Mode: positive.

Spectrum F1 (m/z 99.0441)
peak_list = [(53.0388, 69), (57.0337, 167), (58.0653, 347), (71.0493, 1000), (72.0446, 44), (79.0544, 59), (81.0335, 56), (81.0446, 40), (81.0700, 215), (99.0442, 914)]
The ion is C5H7O2+. Estimated probability 1.00. Retention 2.8 min.
Peaks:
- m/z 99.0442 C5H7O2+ (precursor)
- m/z 81.0335 C5H5O+ (H2O lost)
- m/z 71.0493 C4H7O+ (CO lost)
- m/z 57.0337 C3H5O+ (C2H2O lost)
- m/z 53.0388 C4H5+ (CH2O2 lost)
Structure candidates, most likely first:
- Levulinic acid, CC(=O)CCC(=O)O as [M+H-H2O]+: 30%
- 2-methylbut-2-enedial, CC(C=O)=CC=O as [M+H]+: 5%
- alpha-Angelica lactone, CC1=CCC(=O)O1 as [M+H]+: 3%
- not listed: 62%

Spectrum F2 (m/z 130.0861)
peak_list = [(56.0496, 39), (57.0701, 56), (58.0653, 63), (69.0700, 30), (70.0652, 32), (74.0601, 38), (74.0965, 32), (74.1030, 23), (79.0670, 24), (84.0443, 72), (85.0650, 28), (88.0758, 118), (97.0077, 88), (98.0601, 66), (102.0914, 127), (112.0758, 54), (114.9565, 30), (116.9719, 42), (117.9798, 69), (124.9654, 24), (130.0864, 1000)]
The ion is C6H12NO2+. Estimated probability 0.99. Retention 2.8 min.
Peaks:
- m/z 130.0864 C6H12NO2+ (precursor)
- m/z 112.0758 C6H10NO+ (H2O lost)
- m/z 102.0914 C5H12NO+ (CO lost)
- m/z 98.0601 C5H8NO+ (CH4O lost)
- m/z 88.0758 C4H10NO+ (C2H2O lost)
- m/z 85.0650 C5H9O+ (CH3NO lost)
- m/z 84.0443 C4H6NO+ (C2H6O lost)
- m/z 74.0965 C4H12N+ (C2O2 lost)
- m/z 74.0601 C3H8NO+ (C3H4O lost)
- m/z 70.0652 C4H8N+ (C2H4O2 lost)
- m/z 69.0700 C5H9+ (CH3NO2 lost)
- m/z 58.0653 C3H8N+ (C3H4O2 lost)
- m/z 57.0701 C4H9+ (C2H3NO2 lost)
- m/z 56.0496 C3H6N+ (C3H6O2 lost)

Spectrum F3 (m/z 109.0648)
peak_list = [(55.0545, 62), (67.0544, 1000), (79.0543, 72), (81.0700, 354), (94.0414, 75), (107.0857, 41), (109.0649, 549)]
The ion is C7H9O+. Estimated probability 1.00. Retention 2.8 min.
Peaks:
- m/z 109.0649 C7H9O+ (precursor)
- m/z 81.0700 C6H9+ (CO lost)
- m/z 79.0543 C6H7+ (CH2O lost)
- m/z 67.0544 C5H7+ (C2H2O lost)
- m/z 55.0545 C4H7+ (C3H2O lost)

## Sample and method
Instrument: Q Exactive HF
Run details: setting: river, Luxembourg monitoring; extract: solid-phase extraction (HLB disk), acetonitrile/water 10:90; material: river surface water; method: LC-HRMS Q Exactive HF, positive mode
Dataset: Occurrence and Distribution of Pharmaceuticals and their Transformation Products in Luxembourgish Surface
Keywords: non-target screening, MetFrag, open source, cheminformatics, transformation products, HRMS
